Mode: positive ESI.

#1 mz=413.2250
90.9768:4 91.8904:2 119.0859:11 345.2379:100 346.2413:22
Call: No confident match or formula. RT = 6.0 min

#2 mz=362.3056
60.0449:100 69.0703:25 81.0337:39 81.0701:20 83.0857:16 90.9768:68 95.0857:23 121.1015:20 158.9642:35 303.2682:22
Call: Ion formula C23H40NO2+; adduct and structure open. RT = 6.1 min.
Peaks: 303.2682: C21H35O+ (C2H5NO lost); 121.1015: C9H13+; 95.0857: C7H11+; 83.0857: C6H11+; 81.0701: C6H9+; 81.0337: C5H5O+; 69.0703: C5H9+; 60.0449: C2H6NO+

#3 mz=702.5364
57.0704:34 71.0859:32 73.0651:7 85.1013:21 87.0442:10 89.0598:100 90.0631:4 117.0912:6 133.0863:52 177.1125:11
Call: Ion C35H76NO12+, likely [M+NH4]+ of C35H72O12; structure open. Likely class: Organooxygen compounds. RT = 6.1 min.
Chance of each structure for C35H72O12 [M+NH4]+: CCCCCCCCCCCCCOCCOCCOCCOCCOCCOCCOCCOCCOCCOCCOCCO 30%; CC(C)CCCCCCCCCCOCCOCCOCCOCCOCCOCCOCCOCCOCCOCCOCCO 8%; something else 62%
Peaks: 177.1125: C8H17O4+; 133.0863: C6H13O3+; 117.0912: C6H13O2+; 89.0598: C4H9O2+; 87.0442: C4H7O2+; 85.1013: C6H13+; 73.0651: C4H9O+; 71.0859: C5H11+; 57.0704: C4H9+

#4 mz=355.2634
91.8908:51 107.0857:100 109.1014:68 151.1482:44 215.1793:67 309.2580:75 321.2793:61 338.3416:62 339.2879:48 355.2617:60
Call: Ion formula C24H35O2+; adduct and structure open. RT = 6.1 min.
Chance of each structure for C24H34O2 [M+H]+: CC1CCC2(C)C(=CCC3C2CCC2(C)C(C4=CC(=O)OC4)CCC32)C1 9%; CC1(C)CCCC2(C)C3CCC4(C)C5=C(CCC4C3=CCC12)COC5=O 8%; CC1(OC(=O)C2CC3CC2C2C4C=CC(C4)C32)CCCC2CCCCC21 3%; something else 80%
Peaks: 355.2617: C24H35O2+ (precursor); 309.2580: C23H33+ (CH2O2 lost); 215.1793: C16H23+ (C8H12O2 lost); 151.1482: C11H19+; 109.1014: C8H13+; 107.0857: C8H11+

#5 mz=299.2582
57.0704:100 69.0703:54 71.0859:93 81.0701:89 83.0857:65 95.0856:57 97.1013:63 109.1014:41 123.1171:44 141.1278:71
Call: Ion formula C18H35O3+; adduct and structure open. Likely class: Fatty Acyls. RT = 6.1 min.
Peaks: 141.1278: C9H17O+ (C9H18O2 lost); 123.1171: C9H15+ (C9H20O3 lost); 109.1014: C8H13+ (C10H22O3 lost); 97.1013: C7H13+; 95.0856: C7H11+; 83.0857: C6H11+; 81.0701: C6H9+; 71.0859: C5H11+; 69.0703: C5H9+; 57.0704: C4H9+

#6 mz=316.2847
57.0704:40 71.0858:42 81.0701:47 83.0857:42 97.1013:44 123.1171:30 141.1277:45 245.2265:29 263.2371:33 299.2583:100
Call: Ion formula C18H38NO3+; adduct and structure open. Likely class: Fatty Acyls. RT = 6.1 min.
Peaks: 299.2583: C18H35O3+ (NH3 lost); 263.2371: C18H31O+ (2 H2O + NH3 lost); 245.2265: C18H29+ (H9NO3 lost); 141.1277: C9H17O+ (C9H21NO2 lost); 123.1171: C9H15+ (C9H23NO3 lost); 97.1013: C7H13+; 83.0857: C6H11+; 81.0701: C6H9+; 71.0858: C5H11+; 57.0704: C4H9+

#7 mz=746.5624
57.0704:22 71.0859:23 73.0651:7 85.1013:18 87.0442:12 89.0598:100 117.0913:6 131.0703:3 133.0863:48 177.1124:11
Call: Ion C37H80NO13+, likely [M+NH4]+ of C37H76O13; structure open. RT = 6.1 min.
Chance of each structure for C37H76O13 [M+NH4]+: CCCCCCCCCCCCCOCCOCCOCCOCCOCCOCCOCCOCCOCCOCCOCCOCCO 30%; CC(C)CCCCCCCCCCOCCOCCOCCOCCOCCOCCOCCOCCOCCOCCOCCOCCO 6%; something else 64%
Peaks: 177.1124: C8H17O4+; 133.0863: C6H13O3+; 117.0913: C6H13O2+; 89.0598: C4H9O2+; 87.0442: C4H7O2+; 85.1013: C6H13+; 73.0651: C4H9O+; 71.0859: C5H11+; 57.0704: C4H9+

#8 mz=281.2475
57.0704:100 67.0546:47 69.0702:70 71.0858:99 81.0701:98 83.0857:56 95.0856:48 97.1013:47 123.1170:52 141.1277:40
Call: Ion formula C18H33O2+; adduct and structure open. RT = 6.2 min.
Peaks: 141.1277: C9H17O+ (C9H16O lost); 123.1170: C9H15+ (C9H18O2 lost); 97.1013: C7H13+ (C11H20O2 lost); 95.0856: C7H11+ (C11H22O2 lost); 83.0857: C6H11+ (C12H22O2 lost); 81.0701: C6H9+; 71.0858: C5H11+; 69.0702: C5H9+; 67.0546: C5H7+; 57.0704: C4H9+

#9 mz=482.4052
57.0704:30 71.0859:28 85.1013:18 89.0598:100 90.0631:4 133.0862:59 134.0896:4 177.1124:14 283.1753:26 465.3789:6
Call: Ion C25H56NO7+, likely [M+NH4]+ of C25H52O7; structure open. Likely class: Organooxygen compounds. RT = 6.2 min.
Chance of each structure for C25H52O7 [M+NH4]+: CCCCCCCCCCCCCOCCOCCOCCOCCOCCOCCO 30%; CC(C)CCCCCCCCCCOCCOCCOCCOCCOCCOCCO 11%; something else 59%
Peaks: 465.3789: C25H53O7+ (NH3 lost); 283.1753: C12H27O7+ (C13H29N lost); 85.1013: C6H13+; 71.0859: C5H11+; 57.0704: C4H9+

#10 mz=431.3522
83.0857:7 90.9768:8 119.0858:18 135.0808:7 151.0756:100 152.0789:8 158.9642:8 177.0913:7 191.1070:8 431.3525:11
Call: Ion formula C28H47O3+; adduct and structure open. Likely class: Prenol lipids. RT = 6.2 min.
Peaks: 431.3525: C28H47O3+ (precursor); 191.1070: C12H15O2+; 177.0913: C11H13O2+; 151.0756: C9H11O2+; 135.0808: C9H11O+; 119.0858: C9H11+; 83.0857: C6H11+

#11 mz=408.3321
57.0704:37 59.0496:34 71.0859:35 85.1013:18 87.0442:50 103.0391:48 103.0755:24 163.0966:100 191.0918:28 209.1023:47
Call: Ion C21H46NO6+, likely [M+NH4]+ of C21H42O6; structure open. RT = 6.2 min.
Chance of each structure for C21H42O6 [M+NH4]+: 2-[2-[2-(2-tridecoxyethoxy)ethoxy]ethoxy]acetic acid, CCCCCCCCCCCCCOCCOCCOCCOCC(=O)O 30%; something else 70%
Peaks: 209.1023: C8H17O6+ (C13H29N lost); 191.0918: C8H15O5+; 163.0966: C7H15O4+; 103.0755: C5H11O2+; 103.0391: C4H7O3+; 87.0442: C4H7O2+; 85.1013: C6H13+; 71.0859: C5H11+; 59.0496: C3H7O+; 57.0704: C4H9+

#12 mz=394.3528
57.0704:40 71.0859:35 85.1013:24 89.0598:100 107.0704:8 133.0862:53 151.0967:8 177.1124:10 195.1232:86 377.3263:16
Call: Ion C21H48NO5+, likely [M+NH4]+ of C21H44O5; structure open. Likely class: Organooxygen compounds. RT = 6.2 min.
Chance of each structure for C21H44O5 [M+NH4]+: 2-[2-[2-(2-tridecoxyethoxy)ethoxy]ethoxy]ethanol, CCCCCCCCCCCCCOCCOCCOCCOCCO 30%; 2-[2-[2-[2-(11-methyldodecoxy)ethoxy]ethoxy]ethoxy]ethanol, CC(C)CCCCCCCCCCOCCOCCOCCOCCO 5%; something else 65%
Peaks: 377.3263: C21H45O5+ (NH3 lost); 195.1232: C8H19O5+ (C13H29N lost); 151.0967: C6H15O4+; 107.0704: C4H11O3+; 85.1013: C6H13+; 71.0859: C5H11+; 57.0704: C4H9+

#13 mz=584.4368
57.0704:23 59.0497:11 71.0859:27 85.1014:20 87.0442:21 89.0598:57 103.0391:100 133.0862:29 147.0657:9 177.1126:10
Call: Ion C29H62NO10+, likely [M+NH4]+ of C29H58O10; structure open. Likely class: Carboxylic acids and derivatives. RT = 6.2 min.
Chance of each structure for C29H58O10 [M+NH4]+: CCCCCCCCCCCCCOCCOCCOCCOCCOCCOCCOCCOCC(=O)O 50%; something else 50%
Peaks: 177.1126: C8H17O4+; 147.0657: C6H11O4+; 133.0862: C6H13O3+; 103.0391: C4H7O3+; 89.0598: C4H9O2+; 87.0442: C4H7O2+; 85.1014: C6H13+; 71.0859: C5H11+; 59.0497: C3H7O+; 57.0704: C4H9+

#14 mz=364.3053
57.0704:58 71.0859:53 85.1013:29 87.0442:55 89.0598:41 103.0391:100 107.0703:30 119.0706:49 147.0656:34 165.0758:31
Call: Ion C19H42NO5+, likely [M+NH4]+ of C19H38O5; structure open. RT = 6.2 min.
Chance of each structure for C19H38O5 [M+NH4]+: 2-[2-(2-tridecoxyethoxy)ethoxy]acetic acid, CCCCCCCCCCCCCOCCOCCOCC(=O)O 36%; something else 64%
Peaks: 165.0758: C6H13O5+ (C13H29N lost); 147.0656: C6H11O4+; 119.0706: C5H11O3+; 107.0703: C4H11O3+; 103.0391: C4H7O3+; 87.0442: C4H7O2+; 85.1013: C6H13+; 71.0859: C5H11+; 57.0704: C4H9+

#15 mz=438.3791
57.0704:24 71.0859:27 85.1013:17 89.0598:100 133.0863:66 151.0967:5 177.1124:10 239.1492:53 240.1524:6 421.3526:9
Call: Ion C23H52NO6+, likely [M+NH4]+ of C23H48O6; structure open. RT = 6.3 min.
Chance of each structure for C23H48O6 [M+NH4]+: 2-[2-[2-[2-(2-tridecoxyethoxy)ethoxy]ethoxy]ethoxy]ethanol, CCCCCCCCCCCCCOCCOCCOCCOCCOCCO 30%; CCCCCCCCCCCC(C)OCCOCCOCCOCCOCCO (in silico) 7%; something else 63%
Peaks: 421.3526: C23H49O6+ (NH3 lost); 239.1492: C10H23O6+ (C13H29N lost); 151.0967: C6H15O4+; 85.1013: C6H13+; 71.0859: C5H11+; 57.0704: C4H9+

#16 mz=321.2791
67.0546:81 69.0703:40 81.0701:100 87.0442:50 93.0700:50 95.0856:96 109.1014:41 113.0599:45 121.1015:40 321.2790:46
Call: Ion formula C21H37O2+; adduct and structure open. RT = 6.3 min.
Peaks: 321.2790: C21H37O2+ (precursor); 121.1015: C9H13+; 113.0599: C6H9O2+; 109.1014: C8H13+; 95.0856: C7H11+; 93.0700: C7H9+; 87.0442: C4H7O2+; 81.0701: C6H9+; 69.0703: C5H9+; 67.0546: C5H7+

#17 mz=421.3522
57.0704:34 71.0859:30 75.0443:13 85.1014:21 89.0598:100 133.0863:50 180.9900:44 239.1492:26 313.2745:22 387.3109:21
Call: Ion C23H49O6+, likely [M+H]+ of C23H48O6; structure open. Likely class: Organooxygen compounds. RT = 6.3 min.
Chance of each structure for C23H48O6 [M+H]+: 2-[2-[2-[2-(2-tridecoxyethoxy)ethoxy]ethoxy]ethoxy]ethanol, CCCCCCCCCCCCCOCCOCCOCCOCCOCCO 48%; something else 52%
Peaks: 387.3109: C22H43O5+ (CH6O lost); 239.1492: C10H23O6+ (C13H26 lost); 85.1014: C6H13+; 75.0443: C3H7O2+; 71.0859: C5H11+; 57.0704: C4H9+

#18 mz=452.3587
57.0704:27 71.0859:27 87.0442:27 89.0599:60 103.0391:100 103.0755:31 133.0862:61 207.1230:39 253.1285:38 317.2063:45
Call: Ion C23H50NO7+, likely [M+NH4]+ of C23H46O7; structure open. Likely class: Carboxylic acids and derivatives. RT = 6.3 min.
Chance of each structure for C23H46O7 [M+NH4]+: CCCCCCCCCCCCCOCCOCCOCCOCCOCC(=O)O 30%; CCCCCCCCCCCCCOC(=O)COCCOCCOCCOCCO 18%; something else 52%
Peaks: 253.1285: C10H21O7+ (C13H29N lost); 207.1230: C9H19O5+; 133.0862: C6H13O3+; 103.0755: C5H11O2+; 103.0391: C4H7O3+; 89.0599: C4H9O2+; 87.0442: C4H7O2+; 71.0859: C5H11+; 57.0704: C4H9+

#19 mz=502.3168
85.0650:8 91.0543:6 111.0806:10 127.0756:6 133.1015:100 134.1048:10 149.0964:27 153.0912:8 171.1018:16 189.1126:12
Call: C29H40O6, [M+NH4]+: CCCc1ccc(C2OC(C(O)CO)C3OC(c4ccc(CCC)cc4)OC(CCC)C3O2)cc1 or an isomer (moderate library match). RT = 6.3 min.
Peaks: 189.1126: C9H17O4+; 171.1018: C9H15O3+; 153.0912: C9H13O2+; 149.0964: C10H13O+; 133.1015: C10H13+; 91.0543: C7H7+; 85.0650: C5H9O+

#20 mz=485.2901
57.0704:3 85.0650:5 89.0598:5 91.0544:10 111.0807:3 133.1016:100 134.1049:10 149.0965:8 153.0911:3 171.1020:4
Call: Level 3: C29H40O6 | [M+H]+ | CCCc1ccc(C2OC(C(O)CO)C3OC(c4ccc(CCC)cc4)OC(CCC)C3O2)cc1 or isomer. Belongs to Benzene and substituted derivatives. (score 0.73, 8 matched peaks). RT = 6.3 min.
Peaks: 153.0911: C9H13O2+; 149.0965: C10H13O+; 133.1016: C10H13+; 111.0807: C7H11O+; 91.0544: C7H7+

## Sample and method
Organism or sample type: Homo sapiens
Acquired on: Q Exactive
Study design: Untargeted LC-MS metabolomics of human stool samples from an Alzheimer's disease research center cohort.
Material: stool
Study: U19 Stanford ADRC Samples
